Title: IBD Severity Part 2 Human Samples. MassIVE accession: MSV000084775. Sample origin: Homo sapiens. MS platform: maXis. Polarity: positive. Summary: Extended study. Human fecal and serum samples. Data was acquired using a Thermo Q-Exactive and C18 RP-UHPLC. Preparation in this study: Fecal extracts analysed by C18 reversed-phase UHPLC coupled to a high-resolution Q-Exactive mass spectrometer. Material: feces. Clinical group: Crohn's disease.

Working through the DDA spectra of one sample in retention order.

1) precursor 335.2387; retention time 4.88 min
[143.0844, 16] = C11H11+; [145.0996, 7] = C11H13+; [155.0861, 14]; [157.1003, 16] = C12H13+; [167.0838, 9] = C13H11+; [168.0919, 7]; [169.1006, 8] = C13H13+; [171.1148, 12] = C13H15+; [179.0839, 11] = C14H11+; [181.1021, 8]; [183.1154, 34] = C14H15+; [184.1192, 8]; [185.1298, 13]; [193.0997, 7] = C15H13+; [194.1059, 13]; [195.1151, 6] = C15H15+; [199.1470, 9] = C15H19+; [208.1228, 6]; [209.1318, 100] = C16H17+; [210.1358, 11]; [219.1164, 6] = C17H15+; [227.1430, 29]; [235.1466, 8] = C18H19+; [237.1630, 7] = C18H21+; [253.1577, 7] = C18H21O+; [263.1791, 14] = C20H23+; [291.2081, 7] = C22H27+; [317.2233, 14] = C24H29+
What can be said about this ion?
Ion formula C24H31O+; adduct and structure open. Possibly formed in the source. Confidence 0.90.

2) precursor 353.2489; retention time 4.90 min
[143.0841, 100] = C11H11+; [145.0999, 79] = C11H13+; [155.0843, 35] = C12H11+; [157.0995, 81] = C12H13+; [159.1161, 21] = C12H15+; [169.0999, 64] = C13H13+; [170.1076, 46] = C13H14+•; [171.1150, 48] = C13H15+; [183.1162, 67] = C14H15+; [184.1218, 30]; [185.1317, 49] = C14H17+; [195.1168, 24]; [196.1237, 50] = C15H16+•; [197.1306, 39] = C15H17+; [199.1467, 30] = C15H19+; [209.1314, 61] = C16H17+; [210.1381, 30] = C16H18+•; [211.1461, 19] = C16H19+; [223.1456, 21] = C17H19+; [225.1629, 45] = C17H21+; [227.1416, 37] = C16H19O+; [235.1477, 80] = C18H19+; [245.1525, 32] = C16H21O2+; [253.1584, 34] = C18H21O+; [271.1676, 27] = C18H23O2+; [297.1848, 43]; [317.2261, 30] = C24H29+; [335.2361, 19] = C24H31O+
What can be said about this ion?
Ion formula C24H33O2+; adduct and structure open. Possibly formed in the source. Confidence 1.00.

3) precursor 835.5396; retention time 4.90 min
[353.2465, 4]; [426.2519, 4]; [429.2609, 100] = C26H37O5+; [430.2642, 26]; [431.2689, 4]; [447.2707, 19]; [448.2745, 5]; [629.3875, 6]; [629.8898, 4]; [835.5340, 5] = precursor
Annotation?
Ion formula C48H76NaO10+; adduct and structure open. Confidence 0.97.

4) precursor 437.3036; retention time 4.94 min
[81.0434, 7] = C4H5N2+; [93.0693, 6] = C7H9+; [95.0589, 4]; [95.0839, 3]; [121.1008, 9] = C9H13+; [123.0541, 100] = C6H7N2O+; [124.0565, 6]; [139.1111, 10] = C9H15O+; [141.0649, 55] = C6H9N2O2+; [142.0657, 4]; [279.2296, 4] = C18H31O2+; [419.2908, 15]; [420.2942, 3]; [437.3007, 84] = precursor
Identity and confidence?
Likely formula C24H40N2O5 ([M+H]+, ion C24H41N2O5+). Confidence 0.76.

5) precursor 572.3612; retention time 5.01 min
[125.0946, 10]; [133.0986, 8]; [136.0746, 44] = C8H10NO+ tyrosine immonium; [137.0798, 6]; [147.1154, 7] = C11H15+; [149.0952, 7]; [165.0539, 24] = C9H9O3+; [173.1328, 6]; [182.0801, 100] = C9H12NO3+; [185.1316, 8] = C14H17+; [199.1457, 9] = C15H19+; [209.1299, 16] = C16H17+; [213.1626, 18] = C16H21+; [227.1418, 21] = C16H19O+; [227.1784, 10] = C17H23+; [255.1705, 8]; [264.1236, 11]; [295.2023, 9] = C21H27O+; [295.2451, 9]; [309.2573, 11] = C23H33+; [319.2406, 34] = C24H31+; [320.2414, 7]; [337.2526, 70]; [338.2594, 23] = C24H34O+•; [355.2657, 9]; [518.3273, 54]; [519.3258, 20] = C30H47O7+; [520.3326, 7]
Annotation?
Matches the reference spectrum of Tyr-CA. Formula C33H49NO7, ion [M+H]+, structure CC(CCC(=O)NC(Cc1ccc(O)cc1)C(=O)O)C1CCC2C3C(O)CC4CC(O)CCC4(C)C3CC(O)C12C.

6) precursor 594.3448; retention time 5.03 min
[89.0637, 4]; [177.1109, 4]; [180.1008, 15] = C10H14NO2+; [182.0884, 4]; [204.0600, 4]; [301.1549, 7]; [303.1739, 7]; [343.1640, 34] = C22H24NaO2+; [344.1634, 7] = C14H27NNaO7+; [413.2652, 10]; [414.2734, 7] = C27H37NNaO+; [431.8536, 4]; [466.2394, 5]; [467.2417, 5] = C28H35O6+; [591.3173, 4]; [592.3170, 5]; [594.3384, 100] = precursor
Identity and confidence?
Tyr-CA, CC(CCC(=O)NC(Cc1ccc(O)cc1)C(=O)O)C1CCC2C3C(O)CC4CC(O)CCC4(C)C3CC(O)C12C or a close isomer (C33H49NO7, [M+Na]+). Likely class: Steroids and steroid derivatives. This ion alone may not settle the call. Confidence 0.91.

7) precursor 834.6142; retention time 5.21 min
[355.2630, 26]; [356.2664, 6]; [373.2737, 31] = C27H35N+•; [374.2772, 8]; [391.2844, 3]; [426.3210, 11] = C24H44NO5+; [427.3242, 3]; [431.2771, 100] = C26H39O5+; [432.2809, 11]; [449.2871, 6] = C26H41O6+
Annotation?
Ion formula C48H84NO10+; adduct and structure open. Confidence 0.97.

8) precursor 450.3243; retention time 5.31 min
[76.0383, 31] = C2H6NO2+; [95.0846, 22] = C7H11+; [107.0832, 27]; [119.0848, 23] = C9H11+; [121.1008, 22] = C9H13+; [131.0846, 20]; [133.0999, 30] = C10H13+; [145.0998, 39] = C11H13+; [147.1159, 24] = C11H15+; [149.1320, 19] = C11H17+; [158.0795, 42] = C7H12NO3+; [159.1164, 36] = C12H15+; [161.1317, 24] = C12H17+; [175.1481, 26]; [177.1281, 20]; [187.1476, 22] = C14H19+; [201.1631, 70] = C15H21+; [211.1470, 18] = C16H19+; [213.1630, 24] = C16H21+; [215.1785, 29] = C16H23+; [239.1783, 21] = C18H23+; [254.2015, 23]; [321.2584, 45]; [339.2659, 81] = C24H35O+; [340.2760, 19]; [413.3019, 44]; [414.2991, 100] = C26H40NO3+; [415.3017, 21]
Identity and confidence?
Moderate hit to Glycoursodeoxycholic acid, CC(CCC(=O)NCC(=O)O)C1CCC2C3C(O)CC4CC(O)CCC4(C)C3CCC12C; C26H43NO5 as [M+H]+. The formula is firmer than the structure. Could also be glycodeoxycholic acid (CC(CCC(=O)NCC(=O)O)C1CCC2C3CCC4CC(O)CCC4(C)C3CC(O)C12C). Compound class: Steroids and steroid derivatives.

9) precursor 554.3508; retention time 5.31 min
[120.0798, 53] = C8H10N+; [145.0991, 8] = C11H13+; [161.1308, 6] = C12H17+; [166.0853, 73] = C9H12NO2+; [167.0853, 10] = C13H11+; [182.0804, 6] = C9H12NO3+; [227.1426, 30] = C16H19O+; [228.1461, 10]; [235.1469, 10] = C18H19+; [253.1608, 11]; [317.2254, 43] = C24H29+; [318.2264, 7]; [335.2361, 100] = C24H31O+; [336.2384, 32]; [337.2444, 7]; [353.2473, 42]; [354.2513, 13]; [357.2781, 9] = C24H37O2+; [371.2554, 15] = C24H35O3+; [454.3045, 9]; [465.2570, 8]; [472.3110, 11]; [500.3154, 16] = C33H42NO3+; [501.3222, 7]; [518.3281, 11]; [519.3262, 8]; [536.3368, 19]; [537.3420, 6]
Which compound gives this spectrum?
Likely formula C33H47NO6 ([M+H]+, ion C33H48NO6+). Confidence 0.86.
Chance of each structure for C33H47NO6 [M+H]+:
- CC(CCC(=O)NC(Cc1ccccc1)C(=O)O)C1CCC2C3C(=O)CC4CC(O)CCC4(C)C3CC(O)C12C (in silico) (0.20)
- not listed (0.80)

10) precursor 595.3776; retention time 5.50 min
[130.0652, 9] = C9H8N+ indolylmethyl (quinolinium); [145.0984, 8]; [146.0580, 9] = C9H8NO+; [159.0906, 27] = C10H11N2+ tryptophan immonium; [160.0936, 6]; [188.0701, 97] = C11H10NO2+; [189.0724, 16]; [199.1472, 15] = C15H19+; [205.0958, 90] = C11H13N2O2+; [206.0997, 12]; [209.1329, 16]; [213.1665, 9]; [227.1455, 12]; [227.1795, 13]; [229.1610, 6]; [287.1393, 8] = C21H19O+; [303.1684, 6]; [309.2612, 7]; [319.2425, 35]; [320.2470, 11]; [337.2519, 100] = C24H33O+; [338.2527, 30]; [541.2908, 6]; [541.3404, 63] = C35H45N2O3+; [542.3434, 25]; [555.2609, 13]; [559.3561, 12]; [573.2753, 10]
What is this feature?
Putatively Trp-CA (C35H50N2O6, [M+H]+): CC(CCC(=O)NC(Cc1c[nH]c2ccccc12)C(=O)O)C1CCC2C3C(O)CC4CC(O)CCC4(C)C3CC(O)C12C

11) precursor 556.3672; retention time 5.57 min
[120.0796, 62] = C8H10N+ phenylalanine immonium; [145.0995, 6] = C11H13+; [159.1157, 9] = C12H15+; [166.0852, 99] = C9H12NO2+; [167.0883, 10]; [199.1477, 9] = C15H19+; [209.1304, 22] = C16H17+; [210.1353, 6]; [211.1469, 9] = C16H19+; [213.1626, 19] = C16H21+; [225.1635, 7] = C17H21+; [227.1431, 21]; [227.1784, 12] = C17H23+; [229.1582, 10] = C16H21O+; [241.1947, 7] = C18H25+; [243.1720, 6] = C17H23O+; [248.1274, 17] = C14H18NO3+; [255.1741, 6]; [293.2268, 6]; [295.2059, 9]; [295.2408, 6] = C22H31+; [319.2420, 43]; [320.2435, 11]; [337.2522, 100] = C24H33O+; [338.2549, 29]; [502.3312, 59]; [503.3344, 22]; [520.3384, 7] = C33H46NO4+
Which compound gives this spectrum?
Level 2: Phe-CA | C33H49NO6 | [M+H]+ | CC(CCC(=O)NC(Cc1ccccc1)C(=O)O)C1CCC2C3C(O)CC4CC(O)CCC4(C)C3CC(O)C12C

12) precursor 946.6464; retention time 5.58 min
[166.0857, 7] = C9H12NO2+; [337.2493, 10] = C24H33O+; [502.3316, 100] = C26H48NO8+; [503.3359, 33]; [504.3360, 7]; [520.3416, 88]; [521.3439, 28]; [522.3472, 5]; [538.3527, 52] = C26H52NO10+; [539.3553, 19]; [540.3594, 5]; [556.3625, 50] = C33H50NO6+; [557.3665, 24]; [558.3699, 4]
Best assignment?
Likely formula C57H87NO10 ([M+H]+, ion C57H88NO10+). Confidence 0.92.
Chance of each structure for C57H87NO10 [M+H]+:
- CC(CCC(=O)OC1CCC2(C)C(C1)CC(O)C1C2CC(O)C2(C)C(C(C)CCC(=O)NC(Cc3ccccc3)C(=O)O)CCC12)C1CCC2C3C(O)CC4CC(O)CCC4(C)C3CC(O)C12C (in silico) (0.20)
- not listed (0.80)
